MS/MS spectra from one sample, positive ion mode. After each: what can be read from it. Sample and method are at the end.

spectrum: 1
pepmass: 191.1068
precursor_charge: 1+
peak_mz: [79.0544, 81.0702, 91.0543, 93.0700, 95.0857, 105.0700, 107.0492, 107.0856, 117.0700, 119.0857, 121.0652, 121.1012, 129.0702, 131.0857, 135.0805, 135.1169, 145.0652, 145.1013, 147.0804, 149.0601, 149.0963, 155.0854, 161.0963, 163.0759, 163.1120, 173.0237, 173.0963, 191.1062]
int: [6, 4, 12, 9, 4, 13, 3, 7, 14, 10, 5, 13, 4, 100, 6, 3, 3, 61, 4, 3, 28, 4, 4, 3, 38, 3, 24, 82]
Composition C12H15O2+; not identified further. May be an in-source fragment. (p = 1.00). Elutes at 246 s.
Peak assignments: 79.0544 C6H7+; 91.0543 C7H7+; 93.0700 C7H9+; 105.0700 C8H9+; 107.0856 C8H11+; 117.0700 C9H9+; 119.0857 C9H11+; 121.0652 C8H9O+; 121.1012 C9H13+; 135.0805 C9H11O+; 149.0963 C10H13O+; 161.0963 C11H13O+; 163.1120 C11H15O+; 173.0963 C12H13O+; 191.1062 precursor

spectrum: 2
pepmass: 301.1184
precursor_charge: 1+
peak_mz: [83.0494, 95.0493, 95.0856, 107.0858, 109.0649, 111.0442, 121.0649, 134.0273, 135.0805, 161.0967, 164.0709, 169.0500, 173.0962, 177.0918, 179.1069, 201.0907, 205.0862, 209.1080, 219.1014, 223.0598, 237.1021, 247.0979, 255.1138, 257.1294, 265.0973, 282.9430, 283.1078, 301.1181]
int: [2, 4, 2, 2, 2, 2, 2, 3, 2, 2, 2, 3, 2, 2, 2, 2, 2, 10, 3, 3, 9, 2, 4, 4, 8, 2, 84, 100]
Likely formula C16H16N2O4 ([M+H]+, ion C16H17N2O4+). (p = 0.86). Elutes at 211 s.
Peak assignments: 95.0493 C6H7O+; 209.1080 C14H13N2+; 237.1021 C15H13N2O+; 255.1138 C15H15N2O2+; 257.1294 C15H17N2O2+; 265.0973 C16H13N2O2+; 283.1078 C16H15N2O3+; 301.1181 precursor

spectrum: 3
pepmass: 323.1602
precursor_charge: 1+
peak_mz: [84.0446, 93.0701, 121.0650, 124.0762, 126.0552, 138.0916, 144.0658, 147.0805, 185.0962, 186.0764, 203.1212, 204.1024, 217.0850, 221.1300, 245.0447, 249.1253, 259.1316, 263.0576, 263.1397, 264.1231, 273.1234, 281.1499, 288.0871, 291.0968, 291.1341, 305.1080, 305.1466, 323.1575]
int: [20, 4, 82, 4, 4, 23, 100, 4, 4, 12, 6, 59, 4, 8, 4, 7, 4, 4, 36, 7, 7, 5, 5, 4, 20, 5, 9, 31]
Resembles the [M+H]+ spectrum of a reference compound (CC(=O)NC(CCC(=O)O)C(=O)NCCc1ccc(O)cc1, m/z 309.1445); the precursor differs by +CH2. That gives C16H22N2O5 ([M+H]+). Reads as one more CH2 (methylated form or homolog). The formula is firmer than the structure. Elutes at 242 s.
Peak assignments: 84.0446 C4H6NO+; 121.0650 C8H9O+; 126.0552 C6H8NO2+; 138.0916 C8H12NO+; 144.0658 C6H10NO3+; 186.0764 C8H12NO4+; 204.1024 C12H14NO2+; 263.1397 C14H19N2O3+; 264.1231 C14H18NO4+; 281.1499 C14H21N2O4+; 323.1575 precursor

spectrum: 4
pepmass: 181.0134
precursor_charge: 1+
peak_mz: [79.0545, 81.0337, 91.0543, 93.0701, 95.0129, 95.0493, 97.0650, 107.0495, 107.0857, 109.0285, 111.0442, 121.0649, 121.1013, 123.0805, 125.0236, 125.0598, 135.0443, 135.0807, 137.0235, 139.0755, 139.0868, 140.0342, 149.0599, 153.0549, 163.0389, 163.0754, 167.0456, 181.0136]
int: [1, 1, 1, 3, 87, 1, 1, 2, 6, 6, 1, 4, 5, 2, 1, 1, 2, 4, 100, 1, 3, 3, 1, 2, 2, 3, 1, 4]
Composition C8H5O5+; not identified further. Another ion of the same compound would help confirm this. (p = 0.93). Elutes at 210 s.
Peak assignments: 95.0129 C5H3O2+; 109.0285 C6H5O2+; 137.0235 C7H5O3+; 181.0136 precursor

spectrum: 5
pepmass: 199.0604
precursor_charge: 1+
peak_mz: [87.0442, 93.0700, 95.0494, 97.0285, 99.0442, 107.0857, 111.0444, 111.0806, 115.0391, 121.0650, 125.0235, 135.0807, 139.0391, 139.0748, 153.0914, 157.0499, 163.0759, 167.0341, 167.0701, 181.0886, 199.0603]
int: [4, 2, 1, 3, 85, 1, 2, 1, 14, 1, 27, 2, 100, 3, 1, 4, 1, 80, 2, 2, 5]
Composition C9H11O5+; not identified further. (p = 1.00). Elutes at 226 s.
Peak assignments: 99.0442 C5H7O2+; 115.0391 C5H7O3+; 125.0235 C6H5O3+; 139.0391 C7H7O3+; 157.0499 C7H9O4+; 167.0341 C8H7O4+; 199.0603 precursor

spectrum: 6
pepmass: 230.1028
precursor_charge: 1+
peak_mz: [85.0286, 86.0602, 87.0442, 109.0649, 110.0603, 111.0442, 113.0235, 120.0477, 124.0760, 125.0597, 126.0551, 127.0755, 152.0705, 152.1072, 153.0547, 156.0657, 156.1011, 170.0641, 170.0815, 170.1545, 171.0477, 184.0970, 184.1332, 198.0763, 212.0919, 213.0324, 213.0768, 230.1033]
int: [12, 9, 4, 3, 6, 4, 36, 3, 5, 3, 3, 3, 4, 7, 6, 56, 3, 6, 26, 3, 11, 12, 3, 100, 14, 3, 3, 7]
Likely formula C10H15NO5 ([M+H]+, ion C10H16NO5+). (p = 0.86). Elutes at 201 s.
Peak assignments: 85.0286 C4H5O2+; 86.0602 C4H8NO+; 110.0603 C6H8NO+; 111.0442 C6H7O2+; 113.0235 C5H5O3+; 124.0760 C7H10NO+; 152.0705 C8H10NO2+; 152.1072 C9H14NO+; 153.0547 C8H9O3+; 156.0657 C7H10NO3+; 170.0815 C8H12NO3+; 184.0970 C9H14NO3+; 198.0763 C9H12NO4+; 212.0919 C10H14NO4+; 230.1033 precursor
Candidates for C10H15NO5 [M+H]+, with the chance of each: 11% COC(=O)C=CC(=O)NC(C(=O)O)C(C)C; 89% not listed

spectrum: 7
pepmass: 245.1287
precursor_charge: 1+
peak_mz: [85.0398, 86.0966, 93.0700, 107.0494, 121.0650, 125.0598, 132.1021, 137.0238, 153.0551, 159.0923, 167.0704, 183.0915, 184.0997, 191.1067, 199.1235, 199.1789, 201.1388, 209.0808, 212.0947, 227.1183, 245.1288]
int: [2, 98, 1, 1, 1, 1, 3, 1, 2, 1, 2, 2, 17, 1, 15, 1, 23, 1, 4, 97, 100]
Composition C14H17N2O2+; not identified further. (p = 1.00). Elutes at 207 s.
Peak assignments: 86.0966 C5H12N+; 184.0997 C12H12N2+•; 199.1235 C13H15N2+; 201.1388 C13H17N2+; 227.1183 C14H15N2O+; 245.1288 precursor

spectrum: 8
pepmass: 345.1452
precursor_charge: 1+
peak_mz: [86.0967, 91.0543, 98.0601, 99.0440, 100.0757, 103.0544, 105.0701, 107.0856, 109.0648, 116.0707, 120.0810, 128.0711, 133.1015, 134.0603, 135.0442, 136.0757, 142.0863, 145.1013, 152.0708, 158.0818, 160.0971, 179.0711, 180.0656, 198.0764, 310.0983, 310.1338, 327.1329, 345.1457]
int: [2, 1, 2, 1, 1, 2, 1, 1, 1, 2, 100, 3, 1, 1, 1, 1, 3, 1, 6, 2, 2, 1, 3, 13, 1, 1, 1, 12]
Likely formula C18H20N2O5 ([M+H]+, ion C18H21N2O5+). Class: Carboxylic acids and derivatives. (p = 0.88). Elutes at 215 s.
Peak assignments: 120.0810 C8H10N+; 152.0708 C8H10NO2+; 198.0764 C9H12NO4+; 345.1457 precursor
Candidates for C18H20N2O5 [M+H]+, with the chance of each: 38% NC(Cc1ccccc1)C(=O)NC(Cc1ccc(O)c(O)c1)C(=O)O; 62% not listed

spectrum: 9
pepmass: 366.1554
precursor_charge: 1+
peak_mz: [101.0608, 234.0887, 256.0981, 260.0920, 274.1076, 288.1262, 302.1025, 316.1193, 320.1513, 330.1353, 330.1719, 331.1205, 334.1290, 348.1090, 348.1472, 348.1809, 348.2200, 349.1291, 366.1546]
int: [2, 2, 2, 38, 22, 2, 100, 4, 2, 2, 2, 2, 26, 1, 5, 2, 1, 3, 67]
Likely formula C18H23NO7 ([M+H]+, ion C18H24NO7+). (p = 0.86). Elutes at 240 s.
Peak assignments: 260.0920 C14H14NO4+; 274.1076 C15H16NO4+; 302.1025 C16H16NO5+; 316.1193 C17H18NO5+; 334.1290 C17H20NO6+; 366.1546 precursor

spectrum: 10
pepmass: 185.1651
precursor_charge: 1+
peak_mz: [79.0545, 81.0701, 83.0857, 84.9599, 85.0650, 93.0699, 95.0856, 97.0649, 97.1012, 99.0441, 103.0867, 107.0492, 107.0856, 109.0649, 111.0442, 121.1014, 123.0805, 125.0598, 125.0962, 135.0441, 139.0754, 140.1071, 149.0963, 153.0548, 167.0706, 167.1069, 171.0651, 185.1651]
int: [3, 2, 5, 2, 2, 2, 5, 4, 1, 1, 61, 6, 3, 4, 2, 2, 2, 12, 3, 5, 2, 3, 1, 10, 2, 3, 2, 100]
Composition C10H21N2O+; not identified further. (p = 0.91). Elutes at 248 s.
Peak assignments: 79.0545 C6H7+; 83.0857 C6H11+; 95.0856 C7H11+; 97.0649 C6H9O+; 103.0867 C4H11N2O+; 107.0856 C8H11+; 125.0962 C8H13O+; 140.1071 C8H14NO+; 185.1651 precursor

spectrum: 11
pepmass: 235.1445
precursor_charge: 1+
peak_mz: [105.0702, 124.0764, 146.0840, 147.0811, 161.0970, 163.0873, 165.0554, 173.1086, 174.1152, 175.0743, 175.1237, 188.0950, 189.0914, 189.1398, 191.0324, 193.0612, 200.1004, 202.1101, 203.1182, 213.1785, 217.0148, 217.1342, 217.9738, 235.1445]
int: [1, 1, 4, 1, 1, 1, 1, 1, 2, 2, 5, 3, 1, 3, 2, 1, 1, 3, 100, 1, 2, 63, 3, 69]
Likely formula C13H18N2O2 ([M+H]+, ion C13H19N2O2+). (p = 0.72). Elutes at 211 s.
Peak assignments: 175.1237 C11H15N2+; 203.1182 C12H15N2O+; 217.1342 C13H17N2O+; 235.1445 precursor

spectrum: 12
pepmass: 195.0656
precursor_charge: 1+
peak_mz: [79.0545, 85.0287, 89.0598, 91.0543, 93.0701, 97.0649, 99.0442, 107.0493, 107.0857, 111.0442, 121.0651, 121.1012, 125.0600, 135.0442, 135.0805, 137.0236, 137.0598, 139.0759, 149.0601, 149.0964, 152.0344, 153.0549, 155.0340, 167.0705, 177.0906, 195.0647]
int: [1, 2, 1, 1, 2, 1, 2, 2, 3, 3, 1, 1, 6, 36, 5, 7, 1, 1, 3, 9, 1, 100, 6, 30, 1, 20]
Composition C10H11O4+; not identified further. (p = 1.00). Elutes at 220 s.
Peak assignments: 125.0600 C7H9O2+; 135.0442 C8H7O2+; 137.0236 C7H5O3+; 153.0549 C8H9O3+; 155.0340 C7H7O4+; 167.0705 C9H11O3+; 195.0647 precursor

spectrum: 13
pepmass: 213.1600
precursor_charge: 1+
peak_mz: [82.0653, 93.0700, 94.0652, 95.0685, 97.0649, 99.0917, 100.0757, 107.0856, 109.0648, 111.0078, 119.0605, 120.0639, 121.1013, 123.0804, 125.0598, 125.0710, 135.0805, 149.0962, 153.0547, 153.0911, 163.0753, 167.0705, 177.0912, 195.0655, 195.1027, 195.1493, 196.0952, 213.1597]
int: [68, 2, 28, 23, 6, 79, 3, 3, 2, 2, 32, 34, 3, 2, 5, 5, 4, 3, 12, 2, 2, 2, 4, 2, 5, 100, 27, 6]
Likely formula C11H20N2O2 ([M+H]+, ion C11H21N2O2+). (p = 0.93). Elutes at 246 s.
Peak assignments: 82.0653 C5H8N+; 94.0652 C6H8N+; 97.0649 C6H9O+; 99.0917 C5H11N2+; 125.0598 C7H9O2+; 125.0710 C6H9N2O+; 135.0805 C9H11O+; 195.1493 C11H19N2O+; 213.1597 precursor

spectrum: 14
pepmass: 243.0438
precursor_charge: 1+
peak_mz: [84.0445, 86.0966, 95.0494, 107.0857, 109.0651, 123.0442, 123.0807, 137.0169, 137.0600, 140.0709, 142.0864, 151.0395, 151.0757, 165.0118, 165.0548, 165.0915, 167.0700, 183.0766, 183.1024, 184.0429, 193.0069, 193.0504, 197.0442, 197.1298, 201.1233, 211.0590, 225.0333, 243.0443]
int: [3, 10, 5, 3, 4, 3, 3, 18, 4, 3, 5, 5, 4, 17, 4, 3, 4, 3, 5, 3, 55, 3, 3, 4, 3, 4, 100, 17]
Likely formula C9H10N2O4S ([M+H]+, ion C9H11N2O4S+). (p = 0.77). Elutes at 205 s.
Peak assignments: 95.0494 C6H7O+; 109.0651 C7H9O+; 137.0169 C6H5N2S+; 137.0600 C8H9O2+; 151.0395 C8H7O3+; 165.0118 C7H5N2OS+; 165.0548 C9H9O3+; 193.0069 C8H5N2O2S+; 225.0333 C9H9N2O3S+; 243.0443 precursor

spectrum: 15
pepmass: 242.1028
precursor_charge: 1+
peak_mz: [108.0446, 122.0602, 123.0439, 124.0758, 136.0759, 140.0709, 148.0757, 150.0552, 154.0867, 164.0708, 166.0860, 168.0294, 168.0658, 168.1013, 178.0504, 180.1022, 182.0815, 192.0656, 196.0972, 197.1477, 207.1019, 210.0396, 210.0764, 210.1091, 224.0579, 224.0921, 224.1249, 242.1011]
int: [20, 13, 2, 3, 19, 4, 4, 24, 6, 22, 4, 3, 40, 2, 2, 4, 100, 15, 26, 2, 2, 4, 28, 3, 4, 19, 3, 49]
Likely formula C11H15NO5 ([M+H]+, ion C11H16NO5+). (p = 0.89). Elutes at 220 s.
Peak assignments: 108.0446 C6H6NO+; 122.0602 C7H8NO+; 136.0759 C8H10NO+; 148.0757 C9H10NO+; 150.0552 C8H8NO2+; 154.0867 C8H12NO2+; 164.0708 C9H10NO2+; 166.0860 C9H12NO2+; 168.0658 C8H10NO3+; 182.0815 C9H12NO3+; 192.0656 C10H10NO3+; 196.0972 C10H14NO3+; 210.0764 C10H12NO4+; 224.0921 C11H14NO4+; 242.1011 precursor

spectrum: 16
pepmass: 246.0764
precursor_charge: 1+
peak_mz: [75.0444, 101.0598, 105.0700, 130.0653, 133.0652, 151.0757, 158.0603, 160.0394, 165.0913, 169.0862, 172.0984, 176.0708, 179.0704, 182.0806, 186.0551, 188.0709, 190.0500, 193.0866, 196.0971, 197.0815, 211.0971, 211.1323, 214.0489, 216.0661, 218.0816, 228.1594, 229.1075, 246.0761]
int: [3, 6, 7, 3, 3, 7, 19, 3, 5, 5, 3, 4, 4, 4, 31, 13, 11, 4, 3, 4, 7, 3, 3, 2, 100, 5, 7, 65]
Composition C13H12NO4+; not identified further. (p = 1.00). Elutes at 240 s.
Peak assignments: 105.0700 C8H9+; 158.0603 C10H8NO+; 186.0551 C11H8NO2+; 188.0709 C11H10NO2+; 190.0500 C10H8NO3+; 218.0816 C12H12NO3+; 246.0761 precursor

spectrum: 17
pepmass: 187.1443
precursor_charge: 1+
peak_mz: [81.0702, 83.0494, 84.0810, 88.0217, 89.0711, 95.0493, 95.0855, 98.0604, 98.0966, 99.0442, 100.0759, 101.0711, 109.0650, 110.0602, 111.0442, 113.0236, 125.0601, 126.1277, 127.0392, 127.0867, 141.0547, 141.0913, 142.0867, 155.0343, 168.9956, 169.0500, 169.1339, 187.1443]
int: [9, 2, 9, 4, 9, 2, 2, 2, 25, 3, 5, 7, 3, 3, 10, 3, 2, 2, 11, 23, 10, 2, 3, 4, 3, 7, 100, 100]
Composition C9H19N2O2+; not identified further. (p = 0.99). Elutes at 203 s.
Peak assignments: 81.0702 C6H9+; 84.0810 C5H10N+; 89.0711 C3H9N2O+; 98.0966 C6H12N+; 100.0759 C5H10NO+; 101.0711 C4H9N2O+; 127.0867 C6H11N2O+; 169.1339 C9H17N2O+; 187.1443 precursor

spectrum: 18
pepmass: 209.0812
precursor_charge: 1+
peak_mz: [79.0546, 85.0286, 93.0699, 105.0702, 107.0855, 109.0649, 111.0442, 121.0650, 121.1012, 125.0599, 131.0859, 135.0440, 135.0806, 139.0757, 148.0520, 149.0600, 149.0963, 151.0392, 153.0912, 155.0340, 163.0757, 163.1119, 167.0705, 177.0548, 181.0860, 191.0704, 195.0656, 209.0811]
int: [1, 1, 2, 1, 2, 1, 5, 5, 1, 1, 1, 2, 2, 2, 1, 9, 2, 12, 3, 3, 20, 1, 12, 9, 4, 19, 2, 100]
Composition C11H13O4+; not identified further. (p = 1.00). Elutes at 216 s.
Peak assignments: 79.0546 C6H7+; 85.0286 C4H5O2+; 93.0699 C7H9+; 105.0702 C8H9+; 107.0855 C8H11+; 109.0649 C7H9O+; 111.0442 C6H7O2+; 121.0650 C8H9O+; 121.1012 C9H13+; 125.0599 C7H9O2+; 135.0440 C8H7O2+; 135.0806 C9H11O+; 139.0757 C8H11O2+; 149.0600 C9H9O2+; 151.0392 C8H7O3+; 153.0912 C9H13O2+; 155.0340 C7H7O4+; 163.0757 C10H11O2+; 167.0705 C9H11O3+; 177.0548 C10H9O3+; 181.0860 C10H13O3+; 191.0704 C11H11O3+; 195.0656 C10H11O4+; 209.0811 precursor

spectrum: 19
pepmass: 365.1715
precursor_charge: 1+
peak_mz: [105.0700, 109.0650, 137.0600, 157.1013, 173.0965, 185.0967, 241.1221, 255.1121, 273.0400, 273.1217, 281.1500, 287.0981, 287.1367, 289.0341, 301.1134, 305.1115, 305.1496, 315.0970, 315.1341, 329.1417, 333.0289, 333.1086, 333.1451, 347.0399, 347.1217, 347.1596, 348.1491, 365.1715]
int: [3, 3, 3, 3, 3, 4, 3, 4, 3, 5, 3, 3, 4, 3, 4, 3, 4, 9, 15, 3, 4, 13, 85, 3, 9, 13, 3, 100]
Composition C18H25N2O6+; not identified further. (p = 0.91). Elutes at 227 s.
Peak assignments: 185.0967 C13H13O+; 255.1121 C15H15N2O2+; 305.1496 C16H21N2O4+; 315.1341 C17H19N2O4+; 333.1451 C17H21N2O5+; 347.1596 C18H23N2O5+; 365.1715 precursor

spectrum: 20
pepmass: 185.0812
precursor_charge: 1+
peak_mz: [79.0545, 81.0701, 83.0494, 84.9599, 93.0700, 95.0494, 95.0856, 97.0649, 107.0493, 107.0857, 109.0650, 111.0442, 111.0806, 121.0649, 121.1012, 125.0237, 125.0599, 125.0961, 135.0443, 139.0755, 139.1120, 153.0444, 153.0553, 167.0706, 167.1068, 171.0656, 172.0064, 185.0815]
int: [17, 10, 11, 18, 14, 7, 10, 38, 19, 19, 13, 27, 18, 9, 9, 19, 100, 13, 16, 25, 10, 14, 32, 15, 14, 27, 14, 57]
Likely formula C9H12O4 ([M+H]+, ion C9H13O4+). (p = 0.82). Elutes at 231 s.
Peak assignments: 79.0545 C6H7+; 81.0701 C6H9+; 83.0494 C5H7O+; 93.0700 C7H9+; 95.0494 C6H7O+; 95.0856 C7H11+; 97.0649 C6H9O+; 107.0493 C7H7O+; 107.0857 C8H11+; 109.0650 C7H9O+; 111.0442 C6H7O2+; 111.0806 C7H11O+; 121.0649 C8H9O+; 125.0237 C6H5O3+; 125.0599 C7H9O2+; 135.0443 C8H7O2+; 139.0755 C8H11O2+; 153.0553 C8H9O3+; 167.0706 C9H11O3+; 171.0656 C8H11O4+; 185.0815 precursor

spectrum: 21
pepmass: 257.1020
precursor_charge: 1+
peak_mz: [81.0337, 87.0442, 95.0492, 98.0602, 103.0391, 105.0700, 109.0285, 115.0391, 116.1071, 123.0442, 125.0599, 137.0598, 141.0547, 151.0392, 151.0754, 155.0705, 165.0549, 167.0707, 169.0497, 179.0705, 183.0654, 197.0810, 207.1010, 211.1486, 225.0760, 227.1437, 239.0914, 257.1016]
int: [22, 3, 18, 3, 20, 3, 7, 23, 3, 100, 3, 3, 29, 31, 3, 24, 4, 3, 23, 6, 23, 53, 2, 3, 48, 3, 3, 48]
Composition C12H17O6+; not identified further. (p = 0.99). Elutes at 245 s.
Peak assignments: 81.0337 C5H5O+; 95.0492 C6H7O+; 103.0391 C4H7O3+; 109.0285 C6H5O2+; 115.0391 C5H7O3+; 123.0442 C7H7O2+; 141.0547 C7H9O3+; 151.0392 C8H7O3+; 155.0705 C8H11O3+; 169.0497 C8H9O4+; 179.0705 C10H11O3+; 183.0654 C9H11O4+; 197.0810 C10H13O4+; 225.0760 C11H13O5+; 257.1016 precursor

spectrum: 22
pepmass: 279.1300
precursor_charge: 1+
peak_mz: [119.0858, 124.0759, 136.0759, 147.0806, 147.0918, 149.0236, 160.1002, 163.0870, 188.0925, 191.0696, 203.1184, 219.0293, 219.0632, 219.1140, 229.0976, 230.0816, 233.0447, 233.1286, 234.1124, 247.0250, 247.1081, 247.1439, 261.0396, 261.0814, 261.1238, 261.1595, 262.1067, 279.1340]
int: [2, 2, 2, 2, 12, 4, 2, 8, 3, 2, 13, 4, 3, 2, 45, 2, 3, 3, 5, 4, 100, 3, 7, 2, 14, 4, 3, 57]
No annotation. Elutes at 211 s.

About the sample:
Source given for the study: environmental samples
MS platform: Q Exactive
Study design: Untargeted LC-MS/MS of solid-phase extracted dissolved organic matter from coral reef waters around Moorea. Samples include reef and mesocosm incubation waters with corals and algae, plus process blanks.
Setting: coral reef, Moorea
Extract: solid-phase extraction (PPL)
Material: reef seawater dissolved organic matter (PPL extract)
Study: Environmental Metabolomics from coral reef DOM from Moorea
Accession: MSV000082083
